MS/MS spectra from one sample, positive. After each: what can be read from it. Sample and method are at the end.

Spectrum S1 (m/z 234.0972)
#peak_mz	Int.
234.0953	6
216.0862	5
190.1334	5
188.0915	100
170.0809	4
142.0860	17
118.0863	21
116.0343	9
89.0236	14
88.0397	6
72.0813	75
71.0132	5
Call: Likely formula C9H15NO6 ([M+H]+, ion C9H16NO6+). Class: Carboxylic acids and derivatives. Estimated probability 1.00. tR 1.8 min.
Peak formulas, by exact mass: 234.0953 precursor; 216.0862 C9H14NO5+ (loss of H2O); 188.0915 C8H14NO4+ (loss of CH2O2); 170.0809 C8H12NO3+ (loss of CH2O2 + H2O); 142.0860 C7H12NO2+ (loss of C2H4O4); 118.0863 C5H12NO2+; 116.0343 C4H6NO3+; 89.0236 C3H5O3+; 88.0397 C3H6NO2+; 72.0813 C4H10N+; 71.0132 C3H3O2+
Candidates for C9H15NO6 [M+H]+, with the chance of each: CC(C)C(NC(=O)CC(O)C(=O)O)C(=O)O (0.45); CC(C)C(NC(=O)C(O)CC(=O)O)C(=O)O (0.26); not listed (0.29)

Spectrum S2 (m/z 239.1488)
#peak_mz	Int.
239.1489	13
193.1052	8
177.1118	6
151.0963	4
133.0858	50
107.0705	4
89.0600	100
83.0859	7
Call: The ion is C10H23O6+. Estimated probability 1.00. tR 1.9 min.
Peak formulas, by exact mass: 239.1489 precursor; 177.1118 C8H17O4+ (loss of C2H6O2); 151.0963 C6H15O4+ (loss of C4H8O2); 133.0858 C6H13O3+; 107.0705 C4H11O3+; 89.0600 C4H9O2+; 83.0859 C6H11+

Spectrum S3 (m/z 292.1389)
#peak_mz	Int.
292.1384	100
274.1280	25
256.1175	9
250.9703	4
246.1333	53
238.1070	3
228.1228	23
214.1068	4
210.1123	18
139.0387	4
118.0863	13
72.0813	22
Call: Likely formula C12H21NO7 ([M+H]+, ion C12H22NO7+). Class: Carboxylic acids and derivatives. Estimated probability 0.96. tR 2.0 min.
Peak formulas, by exact mass: 292.1384 precursor; 274.1280 C12H20NO6+ (loss of H2O); 256.1175 C12H18NO5+ (loss of 2 H2O); 246.1333 C11H20NO5+ (loss of CH2O2); 238.1070 C12H16NO4+ (loss of 3 H2O); 228.1228 C11H18NO4+ (loss of CH2O2 + H2O); 214.1068 C10H16NO4+ (loss of C2H6O3); 210.1123 C11H16NO3+ (loss of CH6O4); 139.0387 C7H7O3+; 118.0863 C5H12NO2+; 72.0813 C4H10N+
Candidates for C12H21NO7 [M+H]+, with the chance of each: CC(C)C(NC(=O)C1(O)CC(O)C(O)C(O)C1)C(=O)O (in silico) (0.20); not listed (0.80)

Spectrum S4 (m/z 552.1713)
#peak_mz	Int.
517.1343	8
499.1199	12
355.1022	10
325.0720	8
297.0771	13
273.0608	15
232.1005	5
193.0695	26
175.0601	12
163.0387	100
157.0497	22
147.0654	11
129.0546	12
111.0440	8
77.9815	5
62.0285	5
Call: Likely formula C25H26O13 ([M+NH4]+, ion C25H30NO13+). Estimated probability 0.95. tR 2.1 min.
Peak formulas, by exact mass: 517.1343 C25H25O12+ (loss of H2O + NH3); 355.1022 C16H19O9+; 273.0608 C11H13O8+; 175.0601 C7H11O5+; 163.0387 C9H7O3+; 157.0497 C7H9O4+; 147.0654 C6H11O4+; 129.0546 C6H9O3+; 111.0440 C6H7O2+

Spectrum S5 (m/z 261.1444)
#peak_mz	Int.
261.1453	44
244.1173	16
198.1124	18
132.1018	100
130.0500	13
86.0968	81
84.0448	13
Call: C11H20N2O5, seen as [M+H]+. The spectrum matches gamma-Glutamylleucine, O=C(O)C(N)CCC(=O)NC(CC(C)C)C(=O)O (MSI level 2). A positional isomer or stereoisomer could give the same spectrum. (Organic acids and derivatives > Carboxylic acids and derivatives). tR 2.3 min.
Peak formulas, by exact mass: 261.1453 precursor; 244.1173 C11H18NO5+ (loss of NH3); 198.1124 C10H16NO3+ (loss of CH5NO2); 132.1018 C6H14NO2+; 130.0500 C5H8NO3+; 86.0968 C5H12N+; 84.0448 C4H6NO+

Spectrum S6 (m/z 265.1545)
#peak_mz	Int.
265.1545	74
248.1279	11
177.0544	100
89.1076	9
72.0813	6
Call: [M+H]+ of Feruloylputrescine (C14H20N2O3); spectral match. COc1cc(C=CC(=O)NCCCCN)ccc1O. tR 2.4 min.
Peak formulas, by exact mass: 265.1545 precursor; 248.1279 C14H18NO3+ (loss of NH3); 177.0544 C10H9O3+ feruloyl acylium; 89.1076 C4H13N2+; 72.0813 C4H10N+

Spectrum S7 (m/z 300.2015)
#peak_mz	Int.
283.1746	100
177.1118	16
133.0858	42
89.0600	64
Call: Best structure, with high confidence: Hexaethylene glycol, OCCOCCOCCOCCOCCOCCO (C12H26O7, [M+NH4]+). Class: Organooxygen compounds. Estimated probability 0.94. tR 2.5 min.
Peak formulas, by exact mass: 283.1746 C12H27O7+ (loss of NH3); 133.0858 C6H13O3+; 89.0600 C4H9O2+
Candidates for C12H26O7 [M+NH4]+, with the chance of each: Hexaethylene glycol, OCCOCCOCCOCCOCCOCCO (0.94); not listed (0.06)

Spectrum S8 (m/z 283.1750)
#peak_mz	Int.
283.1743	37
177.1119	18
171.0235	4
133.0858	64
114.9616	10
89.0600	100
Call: C12H26O7, seen as [M+H]+. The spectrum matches Hexaethylene glycol, OCCOCCOCCOCCOCCOCCO (MSI level 2). May be an in-source fragment of S7. tR 2.5 min.
Peak formulas, by exact mass: 283.1743 precursor; 177.1119 C8H17O4+; 133.0858 C6H13O3+; 89.0600 C4H9O2+

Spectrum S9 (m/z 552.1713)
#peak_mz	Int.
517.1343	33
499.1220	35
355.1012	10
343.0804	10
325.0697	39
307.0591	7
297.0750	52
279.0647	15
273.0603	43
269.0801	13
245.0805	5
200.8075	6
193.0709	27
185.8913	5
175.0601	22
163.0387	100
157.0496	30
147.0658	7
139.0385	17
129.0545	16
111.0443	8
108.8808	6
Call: Likely formula C25H26O13 ([M+NH4]+, ion C25H30NO13+). Estimated probability 0.96. tR 2.5 min.
Peak formulas, by exact mass: 517.1343 C25H25O12+ (loss of H2O + NH3); 499.1220 C25H23O11+ (loss of 2 H2O + NH3); 343.0804 C18H15O7+; 325.0697 C18H13O6+; 297.0750 C17H13O5+; 279.0647 C17H11O4+; 273.0603 C11H13O8+; 269.0801 C16H13O4+; 245.0805 C14H13O4+; 193.0709 C7H13O6+; 175.0601 C7H11O5+; 163.0387 C9H7O3+; 157.0496 C7H9O4+; 147.0658 C6H11O4+; 139.0385 C7H7O3+; 129.0545 C6H9O3+; 111.0443 C6H7O2+

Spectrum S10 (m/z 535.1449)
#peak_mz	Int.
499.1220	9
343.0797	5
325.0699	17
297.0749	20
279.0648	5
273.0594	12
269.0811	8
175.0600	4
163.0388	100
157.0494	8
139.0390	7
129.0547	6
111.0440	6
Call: Likely formula C25H26O13 ([M+H]+, ion C25H27O13+). Estimated probability 0.97. tR 2.5 min.
Peak formulas, by exact mass: 499.1220 C25H23O11+ (loss of 2 H2O); 325.0699 C18H13O6+; 297.0749 C17H13O5+; 279.0648 C17H11O4+; 269.0811 C16H13O4+; 175.0600 C7H11O5+; 163.0388 C9H7O3+; 157.0494 C7H9O4+; 139.0390 C7H7O3+; 129.0547 C6H9O3+; 111.0440 C6H7O2+

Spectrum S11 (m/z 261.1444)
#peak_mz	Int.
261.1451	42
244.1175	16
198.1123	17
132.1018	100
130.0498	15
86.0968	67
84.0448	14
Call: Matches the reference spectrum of gamma-Glutamylleucine. Formula C11H20N2O5, ion [M+H]+, structure CC(C)CC(NC(=O)CCC(N)C(=O)O)C(=O)O. A positional isomer or stereoisomer could give the same spectrum. tR 2.6 min.
Peak formulas, by exact mass: 261.1451 precursor; 244.1175 C11H18NO5+ (loss of NH3); 198.1123 C10H16NO3+ (loss of CH5NO2); 132.1018 C6H14NO2+; 130.0498 C5H8NO3+; 86.0968 C5H12N+; 84.0448 C4H6NO+

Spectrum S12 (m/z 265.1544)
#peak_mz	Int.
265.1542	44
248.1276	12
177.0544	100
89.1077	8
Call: Level 2: Feruloylputrescine | C14H20N2O3 | [M+H]+ | COc1cc(C=CC(=O)NCCCCN)ccc1O. tR 2.7 min.
Peak formulas, by exact mass: 265.1542 precursor; 248.1276 C14H18NO3+ (loss of NH3); 177.0544 C10H9O3+ feruloyl acylium; 89.1077 C4H13N2+

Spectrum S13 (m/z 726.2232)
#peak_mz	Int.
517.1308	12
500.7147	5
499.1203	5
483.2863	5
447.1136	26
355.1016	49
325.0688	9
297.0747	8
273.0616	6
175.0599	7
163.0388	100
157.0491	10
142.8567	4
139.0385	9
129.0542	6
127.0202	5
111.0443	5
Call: Likely formula C32H36O18 ([M+NH4]+, ion C32H40NO18+). Estimated probability 0.97. tR 2.7 min.
Peak formulas, by exact mass: 447.1136 C18H23O13+; 355.1016 C16H19O9+; 297.0747 C17H13O5+; 175.0599 C7H11O5+; 163.0388 C9H7O3+; 157.0491 C7H9O4+; 139.0385 C7H7O3+; 129.0542 C6H9O3+; 111.0443 C6H7O2+

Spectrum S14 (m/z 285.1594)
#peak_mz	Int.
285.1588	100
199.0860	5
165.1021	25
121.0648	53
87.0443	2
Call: Likely formula C17H20N2O2 ([M+H]+, ion C17H21N2O2+). Estimated probability 0.92. tR 2.8 min.
Peak formulas, by exact mass: 285.1588 precursor; 199.0860 C12H11N2O+ (loss of C5H10O); 165.1021 C9H13N2O+; 121.0648 C8H9O+; 87.0443 C4H7O2+

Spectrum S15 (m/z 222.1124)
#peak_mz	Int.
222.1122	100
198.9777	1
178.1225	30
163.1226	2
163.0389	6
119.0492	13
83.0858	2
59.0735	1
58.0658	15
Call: The ion is C12H16NO3+. Estimated probability 1.00. tR 2.8 min.
Peak formulas, by exact mass: 222.1122 precursor; 178.1225 C11H16NO+ (loss of CO2); 163.0389 C9H7O3+ (loss of C3H9N); 119.0492 C8H7O+; 83.0858 C6H11+; 58.0658 C3H8N+
Candidates for C12H16NO3 [M]+, with the chance of each: C[N+](C)(C)CC(=O)c1ccc(C(=O)O)cc1 (in silico) (0.09); C[N+](C)(C)C(C(=O)O)C(=O)c1ccccc1 (in silico) (0.07); not listed (0.84)

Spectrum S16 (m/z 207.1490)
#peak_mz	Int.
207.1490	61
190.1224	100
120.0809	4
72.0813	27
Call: Likely formula C12H18N2O ([M+H]+, ion C12H19N2O+). Class: Benzene and substituted derivatives. Estimated probability 1.00. tR 2.9 min.
Peak formulas, by exact mass: 207.1490 precursor; 190.1224 C12H16NO+ (loss of NH3); 120.0809 C8H10N+ (loss of C4H9NO); 72.0813 C4H10N+
Candidates for C12H18N2O [M+H]+, with the chance of each: N-(4-aminobutyl)-2-phenylacetamide, NCCCCNC(=O)Cc1ccccc1 (in silico) (0.22); not listed (0.78)

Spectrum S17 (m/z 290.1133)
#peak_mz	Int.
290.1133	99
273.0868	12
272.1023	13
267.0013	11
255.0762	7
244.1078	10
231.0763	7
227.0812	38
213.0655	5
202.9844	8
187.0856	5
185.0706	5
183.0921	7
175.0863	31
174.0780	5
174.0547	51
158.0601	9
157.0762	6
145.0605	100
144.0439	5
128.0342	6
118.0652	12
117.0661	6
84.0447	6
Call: Likely formula C14H15N3O4 ([M+H]+, ion C14H16N3O4+). Class: Carboxylic acids and derivatives. Estimated probability 0.95. tR 3.0 min.
Peak formulas, by exact mass: 290.1133 precursor; 273.0868 C14H13N2O4+ (loss of NH3); 272.1023 C14H14N3O3+ (loss of H2O); 255.0762 C14H11N2O3+ (loss of H2O + NH3); 244.1078 C13H14N3O2+ (loss of CH2O2); 231.0763 C12H11N2O3+ (loss of C2H5NO); 227.0812 C13H11N2O2+ (loss of CH5NO2); 213.0655 C12H9N2O2+ (loss of C2H7NO2); 185.0706 C11H9N2O+; 183.0921 C12H11N2+; 175.0863 C10H11N2O+; 174.0547 C10H8NO2+; 158.0601 C10H8NO+; 157.0762 C10H9N2+; 145.0605 C5H9N2O3+; 144.0439 C9H6NO+; 128.0342 C5H6NO3+; 118.0652 C8H8N+; 117.0661 C4H9N2O2+; 84.0447 C4H6NO+

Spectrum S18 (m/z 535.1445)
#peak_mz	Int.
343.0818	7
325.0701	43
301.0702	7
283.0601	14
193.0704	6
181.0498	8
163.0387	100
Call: Likely formula C25H26O13 ([M+H]+, ion C25H27O13+). Estimated probability 0.95. tR 3.2 min.
Peak formulas, by exact mass: 343.0818 C18H15O7+; 325.0701 C18H13O6+; 301.0702 C16H13O6+; 283.0601 C16H11O5+; 193.0704 C7H13O6+; 181.0498 C9H9O4+; 163.0387 C9H7O3+

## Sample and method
Sample origin: Solanum
MS platform: Q Exactive Plus
Preparation in this study: Herbarium plant material extracted; LC-MS/MS on Q Exactive Plus in positive mode.
Material: herbarium plant specimen
Method: positive mode, Q Exactive Plus
Study: RFA Herbarium Solanum samples 2018
